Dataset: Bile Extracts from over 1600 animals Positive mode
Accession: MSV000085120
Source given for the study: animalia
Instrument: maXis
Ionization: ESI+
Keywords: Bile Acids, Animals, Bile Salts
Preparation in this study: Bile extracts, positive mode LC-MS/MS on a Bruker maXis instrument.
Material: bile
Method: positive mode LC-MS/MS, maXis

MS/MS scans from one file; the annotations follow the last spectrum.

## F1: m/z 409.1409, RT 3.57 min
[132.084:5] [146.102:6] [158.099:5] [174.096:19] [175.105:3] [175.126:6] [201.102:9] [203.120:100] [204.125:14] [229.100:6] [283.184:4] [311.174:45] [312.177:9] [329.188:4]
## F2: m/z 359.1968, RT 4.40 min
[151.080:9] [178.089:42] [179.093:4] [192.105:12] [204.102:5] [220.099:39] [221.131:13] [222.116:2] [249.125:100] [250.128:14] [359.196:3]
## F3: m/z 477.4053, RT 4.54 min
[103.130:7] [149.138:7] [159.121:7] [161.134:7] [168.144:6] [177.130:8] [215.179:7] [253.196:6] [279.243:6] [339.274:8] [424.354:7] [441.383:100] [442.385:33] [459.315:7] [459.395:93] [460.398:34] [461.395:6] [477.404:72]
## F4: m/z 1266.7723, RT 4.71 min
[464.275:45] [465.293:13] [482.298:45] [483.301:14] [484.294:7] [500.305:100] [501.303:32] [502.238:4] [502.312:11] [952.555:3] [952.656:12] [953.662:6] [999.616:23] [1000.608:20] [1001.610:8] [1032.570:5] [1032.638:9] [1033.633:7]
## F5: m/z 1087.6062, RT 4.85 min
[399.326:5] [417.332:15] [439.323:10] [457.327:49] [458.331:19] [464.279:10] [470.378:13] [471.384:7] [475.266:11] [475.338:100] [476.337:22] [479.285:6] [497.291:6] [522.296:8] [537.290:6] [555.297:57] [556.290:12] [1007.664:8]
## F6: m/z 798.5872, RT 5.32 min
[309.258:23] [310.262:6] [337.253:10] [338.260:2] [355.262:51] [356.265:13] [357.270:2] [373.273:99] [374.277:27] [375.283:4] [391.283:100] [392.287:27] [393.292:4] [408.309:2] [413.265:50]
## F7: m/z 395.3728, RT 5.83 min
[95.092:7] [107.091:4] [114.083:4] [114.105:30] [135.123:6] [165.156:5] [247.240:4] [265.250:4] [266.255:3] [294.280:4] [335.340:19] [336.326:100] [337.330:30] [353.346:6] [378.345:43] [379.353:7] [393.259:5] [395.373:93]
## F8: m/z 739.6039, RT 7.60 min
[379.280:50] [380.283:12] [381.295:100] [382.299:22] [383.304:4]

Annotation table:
F1 (409.1409): C19H25N2O6S+; most likely C19H24N2O6S as [M+H]+. No structure assigned. Class: Tetrahydroisoquinolines.
Candidates for C19H24N2O6S [M+H]+, with the chance of each: O=C(C1CCC(OS(=O)(=O)O)CC1)N1CC(=O)N2CCc3ccccc3C2C1 (in silico), p=15% | something else, p=85%
Peaks: 132.084 C6H14NS+ | 158.099 C8H16NS+ | 175.126 C8H19N2S+ | 201.102 C12H13N2O+ | 203.120 C9H19N2OS+ | 311.174 C19H23N2O2+ loss of H2O4S
F2 (359.1968): C20H27N2O4+; most likely C20H26N2O4 as [M+H]+. No structure assigned. Class: Tetrahydroisoquinolines.
Peaks: 204.102 C12H14NO2+ loss of C8H13NO2 | 221.131 C17H17+ loss of C3H10N2O4 | 249.125 C13H17N2O3+ loss of C7H10O | 359.196 precursor
F3 (477.4053): C29H53N2O3+; most likely C29H52N2O3 as [M+H]+. No structure assigned. Class: Steroids and steroid derivatives.
Candidates for C29H52N2O3 [M+H]+, with the chance of each: CC(CCC(=O)NCCCCCN)C1CCC2C3CCC4CC(O)CCC4(C)C3CC(O)C12C (in silico), p=11% | something else, p=89%
Peaks: 215.179 C16H23+ | 253.196 C19H25+ | 279.243 C17H31N2O+ loss of C12H22O2 | 424.354 C29H46NO+ loss of 2 H2O + NH3 | 441.383 C29H49N2O+ loss of 2 H2O | 459.395 C29H51N2O2+ loss of H2O | 477.404 precursor
F4 (1266.7723): No annotation.
F5 (1087.6062): Ion formula C54H96NaO16S2+; adduct and structure open. Class: Steroids and steroid derivatives.
Peaks: 417.332 C25H46NaO3+ | 1007.664 C54H96NaO15+ loss of OS2
F6 (798.5872): Ion formula C48H80NO8+; adduct and structure open. This ion alone may not settle the call.
Peaks: 309.258 C23H33+ | 337.253 C24H33O+ | 355.262 C24H35O2+ | 373.273 C24H37O3+ | 391.283 C24H39O4+ | 413.265 C26H37O4+
F7 (395.3728): C23H47N4O+; most likely C23H46N4O as [M+H]+. No structure assigned.
Peaks: 135.123 C4H15N4O+ | 247.240 C18H31+ loss of C5H16N4O | 335.340 C22H43N2+ loss of CH4N2O | 336.326 C22H42NO+ loss of CH5N3 | 378.345 C23H44N3O+ loss of NH3 | 395.373 precursor
F8 (739.6039): Ion formula C42H84NaO8+; adduct and structure open.
Peaks: 379.280 C21H40NaO4+ | 381.295 C21H42NaO4+
